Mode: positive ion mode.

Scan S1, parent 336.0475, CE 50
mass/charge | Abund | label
211.9146 | 3 | 
124.0393 | 100 | C6H6NO2+
97.0283 | 59 | C5H5O2+
69.0337 | 6 | C4H5O+
61.0248 | 4 | 
Assignment: nicotinate mononucleotide, O=C([O-])c1ccc[n+](C2OC(COP(=O)(O)O)C(O)C2O)c1; C11H14NO9P, [M+H]+. No standard was run. Estimated probability 0.95. Retention time: 13.7 min.
Structure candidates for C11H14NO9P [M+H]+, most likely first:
- nicotinate mononucleotide, O=C([O-])c1ccc[n+](C2OC(COP(=O)(O)O)C(O)C2O)c1 (0.95)
- none of these (0.05)

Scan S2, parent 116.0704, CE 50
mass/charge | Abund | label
116.0706 | 35 | precursor
70.0651 | 100 | C4H8N+
Assignment: Composition C5H10NO2+; not identified further. Likely class: Carboxylic acids and derivatives. May be an in-source fragment. Estimated probability 1.00. Retention time: 13.8 min.

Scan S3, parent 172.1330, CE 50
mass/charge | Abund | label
109.1011 | 93 | C8H13+
67.0543 | 100 | C5H7+
65.0219 | 51 | 
42.9695 | 50 | 
Assignment: Composition C9H18NO2+; not identified further. Estimated probability 0.99. Retention time: 13.8 min.

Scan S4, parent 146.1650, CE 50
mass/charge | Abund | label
146.1651 | 13 | precursor
129.1385 | 10 | C7H17N2+
112.1120 | 20 | 
84.0807 | 7 | 
75.0916 | 5 | C3H11N2+
72.0807 | 100 | C4H10N+
58.0651 | 8 | C3H8N+
Assignment: [M+H]+, C7H19N3, NCCCCNCCCN, spermidine [level 2]. Retention time: 13.7 min.

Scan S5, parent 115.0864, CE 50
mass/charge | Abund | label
115.0864 | 24 | precursor
97.0763 | 5 | C5H9N2+
72.0807 | 43 | C4H10N+
70.0651 | 100 | C4H8N+
55.0541 | 11 | C4H7+
44.0496 | 4 | 
Assignment: Ion C5H11N2O+, likely [M+H]+ of C5H10N2O; structure open. Estimated probability 0.74. Retention time: 13.8 min.
Structure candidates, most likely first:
- 3-aminopiperidin-2-one, NC1CCCNC1=O as [M+H]+ (0.46)
- Ornithine, NCCCC(N)C(=O)O as [M+H-H2O]+ (0.18)
- none of these (0.36)

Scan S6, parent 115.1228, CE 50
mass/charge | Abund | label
97.0759 | 5 | 
72.0807 | 11 | C4H10N+
70.0651 | 100 | C4H8N+
55.0541 | 4 | 
Assignment: Ion C6H15N2+, likely [M+H]+ of C6H14N2; structure open. Estimated probability 0.96. Retention time: 13.8 min.

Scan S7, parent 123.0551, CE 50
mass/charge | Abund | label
123.0552 | 100 | precursor
106.0291 | 2 | C6H4NO+
100.9240 | 1 | 
96.0441 | 4 | C5H6NO+
91.0174 | 1 | 
80.0494 | 20 | C5H6N+
76.0942 | 3 | 
59.0444 | 1 | 
Assignment: Composition C6H7N2O+; not identified further. May be an in-source fragment. Estimated probability 1.00. Retention time: 13.9 min.

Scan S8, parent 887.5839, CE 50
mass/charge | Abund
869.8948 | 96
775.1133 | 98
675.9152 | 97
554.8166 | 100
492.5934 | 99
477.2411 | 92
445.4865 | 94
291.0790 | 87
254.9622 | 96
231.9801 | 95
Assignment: No annotation. Retention time: 13.7 min.

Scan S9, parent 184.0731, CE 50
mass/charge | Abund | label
184.0733 | 88 | precursor
124.9998 | 83 | C2H6O4P+
104.1070 | 5 | C5H14NO+
98.9841 | 18 | H4O4P+
86.0964 | 100 | C5H12N+
72.0807 | 2 | 
71.0730 | 10 | 
60.0807 | 22 | C3H10N+
45.0335 | 6 | C2H5O+
Assignment: Composition C5H15NO4P+; not identified further. Estimated probability 1.00. Retention time: 13.8 min.

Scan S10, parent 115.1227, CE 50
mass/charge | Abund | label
115.1231 | 5 | precursor
98.0969 | 4 | 
97.0757 | 5 | 
87.0919 | 6 | C4H11N2+
72.0808 | 77 | C4H10N+
70.0651 | 100 | C4H8N+
55.0542 | 23 | C4H7+
44.0495 | 4 | C2H6N+
Assignment: Ion C6H15N2+, likely [M+H]+ of C6H14N2; structure open. Likely class: Organonitrogen compounds. Estimated probability 0.93. Retention time: 13.9 min.

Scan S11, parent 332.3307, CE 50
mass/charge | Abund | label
332.3312 | 54 | precursor
240.2686 | 22 | C16H34N+
91.0542 | 100 | C7H7+
58.0651 | 42 | C3H8N+
Assignment: Benzyl-dimethyl-tetradecylammonium, CCCCCCCCCCCCCC[N+](C)(C)Cc1ccccc1 or a close isomer (C23H42N, [M]+). Estimated probability 0.96. Retention time: 13.9 min.
Structure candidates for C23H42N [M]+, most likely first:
- Benzyl-dimethyl-tetradecylammonium, CCCCCCCCCCCCCC[N+](C)(C)Cc1ccccc1 (0.96)
- none of these (0.04)

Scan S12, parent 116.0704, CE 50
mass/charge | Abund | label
116.0705 | 32 | precursor
70.0651 | 100 | C4H8N+
Assignment: Composition C5H10NO2+; not identified further. Likely class: Carboxylic acids and derivatives. May be an in-source fragment. Estimated probability 1.00. Retention time: 13.7 min.

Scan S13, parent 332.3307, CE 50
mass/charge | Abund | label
332.3310 | 65 | precursor
240.2682 | 22 | C16H34N+
91.0541 | 100 | C7H7+
58.0651 | 40 | C3H8N+
Assignment: Benzyl-dimethyl-tetradecylammonium, CCCCCCCCCCCCCC[N+](C)(C)Cc1ccccc1 or a close isomer (C23H42N, [M]+). Estimated probability 0.96. Retention time: 13.8 min.
Structure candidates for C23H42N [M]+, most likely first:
- Benzyl-dimethyl-tetradecylammonium, CCCCCCCCCCCCCC[N+](C)(C)Cc1ccccc1 (0.96)
- none of these (0.04)

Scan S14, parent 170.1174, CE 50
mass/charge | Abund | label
170.1173 | 89 | precursor
85.0653 | 73 | C5H9O+
79.0541 | 100 | C6H7+
55.0541 | 99 | C4H7+
Assignment: Composition C9H16NO2+; not identified further. Estimated probability 0.98. Retention time: 13.9 min.

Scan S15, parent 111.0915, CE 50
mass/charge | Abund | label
111.0916 | 100 | precursor
70.0651 | 21 | C4H8N+
43.0542 | 2 | C3H7+
42.0337 | 1 | C2H4N+
Assignment: Composition C6H11N2+; not identified further. Estimated probability 0.99. Retention time: 13.8 min.

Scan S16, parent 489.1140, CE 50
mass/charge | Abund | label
264.0400 | 46 | 
184.0733 | 100 | C5H15NO4P+
179.1803 | 11 | 
159.0259 | 11 | 
86.0970 | 13 | C5H12N+
Assignment: Composition C14H27N4O11P2+; not identified further. Likely class: Pyrimidine nucleotides. Estimated probability 0.96. Retention time: 13.7 min.

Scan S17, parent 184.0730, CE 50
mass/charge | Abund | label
184.0733 | 100 | precursor
124.9998 | 90 | C2H6O4P+
104.1071 | 5 | C5H14NO+
98.9841 | 24 | H4O4P+
86.0964 | 100 | C5H12N+
72.0807 | 2 | 
71.0730 | 11 | 
60.0807 | 24 | C3H10N+
45.0335 | 9 | C2H5O+
Assignment: Composition C5H15NO4P+; not identified further. May be an in-source fragment. Estimated probability 1.00. Retention time: 13.7 min.

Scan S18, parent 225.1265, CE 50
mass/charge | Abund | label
225.1267 | 67 | precursor
168.0689 | 78 | C5H14NO3S+
123.0110 | 6 | C3H7O3S+
90.8791 | 2 | 
58.0650 | 100 | C3H8N+
Assignment: Composition C8H21N2O3S+; not identified further. Estimated probability 1.00. Retention time: 13.8 min.
Structure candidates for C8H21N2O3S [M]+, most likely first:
- 3-aminopropyl-dimethyl-(3-sulfopropyl)azanium, C[N+](C)(CCCN)CCCS(=O)(=O)O (0.30)
- none of these (0.70)

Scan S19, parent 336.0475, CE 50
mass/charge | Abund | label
318.2728 | 5 | 
124.0394 | 100 | C6H6NO2+
109.1384 | 5 | 
97.0283 | 65 | C5H5O2+
69.0336 | 6 | C4H5O+
Assignment: nicotinate mononucleotide, O=C([O-])c1ccc[n+](C2OC(COP(=O)(O)O)C(O)C2O)c1; C11H14NO9P, [M+H]+. No standard was run. Estimated probability 0.95. Retention time: 13.9 min.
Structure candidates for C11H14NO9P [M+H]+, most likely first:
- nicotinate mononucleotide, O=C([O-])c1ccc[n+](C2OC(COP(=O)(O)O)C(O)C2O)c1 (0.95)
- none of these (0.05)

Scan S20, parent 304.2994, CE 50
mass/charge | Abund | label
304.3001 | 70 | precursor
274.2069 | 3 | 
212.2367 | 23 | C14H30N+
101.1196 | 3 | 
91.0542 | 100 | C7H7+
58.0651 | 42 | C3H8N+
Assignment: Composition C21H38N+; not identified further. Estimated probability 1.00. Retention time: 13.9 min.

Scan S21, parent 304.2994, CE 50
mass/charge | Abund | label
304.2998 | 55 | precursor
294.3319 | 3 | 
247.3036 | 3 | 
212.2370 | 21 | C14H30N+
91.0541 | 100 | C7H7+
58.0650 | 30 | C3H8N+
Assignment: Composition C21H38N+; not identified further. Estimated probability 1.00. Retention time: 13.7 min.

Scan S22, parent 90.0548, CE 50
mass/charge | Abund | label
90.0549 | 7 | precursor
72.0808 | 31 | 
44.0494 | 100 | C2H6N+
Assignment: Ion C3H8NO2+, likely [M+H]+ of C3H7NO2; structure open. Likely class: Carboxylic acids and derivatives. Estimated probability 0.99. Retention time: 13.8 min.
Structure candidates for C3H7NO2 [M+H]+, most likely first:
- Alanine, CC(N)C(=O)O (0.26)
- Sarcosine, CNCC(=O)O (0.13)
- none of these (0.61)

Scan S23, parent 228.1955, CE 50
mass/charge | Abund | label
150.1924 | 71 | 
95.0853 | 100 | C7H11+
84.9879 | 83 | 
55.0540 | 91 | C4H7+
Assignment: Composition C13H26NO2+; not identified further. Estimated probability 0.97. Retention time: 13.7 min.

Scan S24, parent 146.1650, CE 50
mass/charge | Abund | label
146.1651 | 12 | precursor
129.1385 | 10 | C7H17N2+
112.1120 | 20 | 
84.0807 | 8 | 
75.0916 | 5 | C3H11N2+
72.0807 | 100 | C4H10N+
58.0651 | 9 | C3H8N+
Assignment: [M+H]+, C7H19N3, NCCCCNCCCN, spermidine [level 2] A positional isomer or stereoisomer could give the same spectrum. Retention time: 13.8 min.

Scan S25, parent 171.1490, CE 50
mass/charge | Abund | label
171.1490 | 74 | precursor
89.0713 | 42 | C3H9N2O+
72.0445 | 100 | C3H6NO+
57.0698 | 23 | C4H9+
55.0544 | 54 | C4H7+
46.0651 | 98 | C2H8N+
Assignment: Ion C9H19N2O+, likely [M+H]+ of C9H18N2O; structure open. Estimated probability 0.99. Retention time: 13.8 min.
Structure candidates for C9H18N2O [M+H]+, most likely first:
- 3-Cyclohexyl-1,1-dimethylurea, CN(C)C(=O)NC1CCCCC1 (0.31)
- none of these (0.69)

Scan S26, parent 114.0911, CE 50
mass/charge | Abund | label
114.0916 | 25 | precursor
86.0712 | 12 | 
86.0602 | 9 | C4H8NO+
72.0810 | 14 | C4H10N+
68.0489 | 6 | C4H6N+
58.0651 | 6 | C3H8N+
44.0494 | 100 | C2H6N+
Assignment: Composition C6H12NO+; not identified further. Estimated probability 0.97. Retention time: 13.9 min.

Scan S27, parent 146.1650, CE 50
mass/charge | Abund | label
146.1651 | 12 | precursor
129.1386 | 10 | C7H17N2+
112.1120 | 19 | 
84.0807 | 8 | 
75.0916 | 6 | C3H11N2+
72.0807 | 100 | C4H10N+
58.0650 | 8 | C3H8N+
Assignment: spermidine, C7H19N3, [M+H]+, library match (level 2). SMILES N(CCCN)CCCCN. Retention time: 13.9 min.

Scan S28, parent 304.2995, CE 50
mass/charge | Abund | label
304.2998 | 54 | precursor
227.0753 | 3 | 
212.2375 | 23 | C14H30N+
91.0542 | 100 | C7H7+
58.0651 | 36 | C3H8N+
Assignment: Benzododecinium, CCCCCCCCCCCC[N+](C)(C)Cc1ccccc1 or a close isomer (C21H38N, [M]+). Likely class: Benzene and substituted derivatives. Estimated probability 0.97. Retention time: 13.8 min.
Structure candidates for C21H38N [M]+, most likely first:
- Benzododecinium, CCCCCCCCCCCC[N+](C)(C)Cc1ccccc1 (0.97)
- none of these (0.03)

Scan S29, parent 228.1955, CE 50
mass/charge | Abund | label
95.0851 | 76 | C7H11+
83.0851 | 100 | C6H11+
81.0696 | 88 | C6H9+
58.9573 | 65 | 
Assignment: Composition C13H26NO2+; not identified further. Estimated probability 1.00. Retention time: 13.9 min.

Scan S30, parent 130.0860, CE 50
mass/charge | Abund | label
130.0866 | 37 | precursor
113.1161 | 12 | 
89.9748 | 10 | 
84.0808 | 100 | C5H10N+
84.0444 | 10 | C4H6NO+
74.0963 | 47 | C4H12N+
57.0698 | 92 | C4H9+
48.9370 | 11 | 
41.0386 | 15 | C3H5+
Assignment: Ion C6H12NO2+, likely [M+H]+ of C6H11NO2; structure open. Estimated probability 0.95. Retention time: 13.7 min.
Structure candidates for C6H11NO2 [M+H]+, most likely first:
- Pipecolic acid, O=C(O)C1CCCCN1 (0.21)
- 2-imino-4-methylpentanoic acid, CC(C)CC(=N)C(=O)O (0.03)
- none of these (0.76)

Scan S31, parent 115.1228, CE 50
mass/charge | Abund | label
97.0759 | 6 | 
72.0807 | 7 | C4H10N+
70.0651 | 100 | C4H8N+
55.0543 | 2 | 
Assignment: Ion C6H15N2+, likely [M+H]+ of C6H14N2; structure open. Estimated probability 0.96. Retention time: 13.7 min.

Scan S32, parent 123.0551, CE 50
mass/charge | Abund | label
123.0552 | 100 | precursor
96.0445 | 3 | C5H6NO+
80.0494 | 23 | C5H6N+
78.9427 | 1 | 
76.0939 | 3 | 
Assignment: Ion C6H7N2O+, likely [M+H]+ of C6H6N2O; structure open. Estimated probability 0.94. Retention time: 13.8 min.
Structure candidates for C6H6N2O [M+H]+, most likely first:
- Nicotinamide, NC(=O)c1cccnc1 (0.48)
- Isonicotinamide, NC(=O)c1ccncc1 (0.24)
- none of these (0.28)

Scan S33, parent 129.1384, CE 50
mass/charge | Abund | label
129.1385 | 63 | precursor
112.1120 | 100 | C7H14N+
84.0807 | 44 | C5H10N+
83.0608 | 4 | 
72.0808 | 10 | C4H10N+
58.0651 | 25 | C3H8N+
Assignment: Composition C7H17N2+; not identified further. May be an in-source fragment. Estimated probability 1.00. Retention time: 13.8 min.

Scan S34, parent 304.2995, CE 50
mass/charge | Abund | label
304.2998 | 50 | precursor
212.2370 | 22 | C14H30N+
91.0541 | 100 | C7H7+
89.8838 | 3 | 
58.0650 | 32 | C3H8N+
Assignment: Benzododecinium, CCCCCCCCCCCC[N+](C)(C)Cc1ccccc1 or a close isomer (C21H38N, [M]+). Estimated probability 0.97. Retention time: 13.8 min.
Structure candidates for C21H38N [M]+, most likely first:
- Benzododecinium, CCCCCCCCCCCC[N+](C)(C)Cc1ccccc1 (0.97)
- none of these (0.03)

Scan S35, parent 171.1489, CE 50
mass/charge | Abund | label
171.1499 | 27 | precursor
122.0820 | 19 | 
89.0713 | 42 | C3H9N2O+
72.0443 | 100 | C3H6NO+
55.0542 | 35 | C4H7+
46.0651 | 67 | C2H8N+
40.9576 | 20 | 
Assignment: 3-Cyclohexyl-1,1-dimethylurea, CN(C)C(=O)NC1CCCCC1; C9H18N2O, [M+H]+. No standard was run. Estimated probability 0.90. Retention time: 13.9 min.
Structure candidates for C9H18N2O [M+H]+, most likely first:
- 3-Cyclohexyl-1,1-dimethylurea, CN(C)C(=O)NC1CCCCC1 (0.90)
- none of these (0.10)

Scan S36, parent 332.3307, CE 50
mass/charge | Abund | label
332.3307 | 59 | precursor
240.2687 | 23 | C16H34N+
240.2432 | 2 | 
91.0542 | 100 | C7H7+
58.0651 | 39 | C3H8N+
Assignment: Benzyl-dimethyl-tetradecylammonium, CCCCCCCCCCCCCC[N+](C)(C)Cc1ccccc1 or a close isomer (C23H42N, [M]+). Likely class: Benzene and substituted derivatives. Estimated probability 0.96. Retention time: 13.7 min.
Structure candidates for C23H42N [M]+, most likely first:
- Benzyl-dimethyl-tetradecylammonium, CCCCCCCCCCCCCC[N+](C)(C)Cc1ccccc1 (0.96)
- none of these (0.04)

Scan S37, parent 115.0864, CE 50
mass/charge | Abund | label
115.0865 | 30 | precursor
97.0758 | 6 | C5H9N2+
87.0918 | 3 | 
72.0808 | 23 | C4H10N+
70.0651 | 100 | C4H8N+
55.0541 | 6 | C4H7+
Assignment: Ion C5H11N2O+, likely [M+H]+ of C5H10N2O; structure open. Likely class: Carboxylic acids and derivatives. Estimated probability 0.75. Retention time: 13.7 min.
Structure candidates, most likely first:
- 3-aminopiperidin-2-one, NC1CCCNC1=O as [M+H]+ (0.46)
- Ornithine, NCCCC(N)C(=O)O as [M+H-H2O]+ (0.18)
- none of these (0.36)

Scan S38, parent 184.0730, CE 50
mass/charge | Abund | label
184.0732 | 98 | precursor
124.9998 | 93 | C2H6O4P+
104.1069 | 4 | 
98.9842 | 20 | H4O4P+
86.0963 | 100 | C5H12N+
71.0731 | 9 | 
60.0807 | 22 | C3H10N+
45.0334 | 9 | C2H5O+
Assignment: Composition C5H15NO4P+; not identified further. Estimated probability 1.00. Retention time: 13.9 min.

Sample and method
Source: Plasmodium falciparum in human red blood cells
Instrument: Thermo Orbitrap Exploris 240
Strain: PfD7-GFP
Material: red blood cells
Treatment: vehicle (DMSO)
Health: infected
Time: 8 h
Sample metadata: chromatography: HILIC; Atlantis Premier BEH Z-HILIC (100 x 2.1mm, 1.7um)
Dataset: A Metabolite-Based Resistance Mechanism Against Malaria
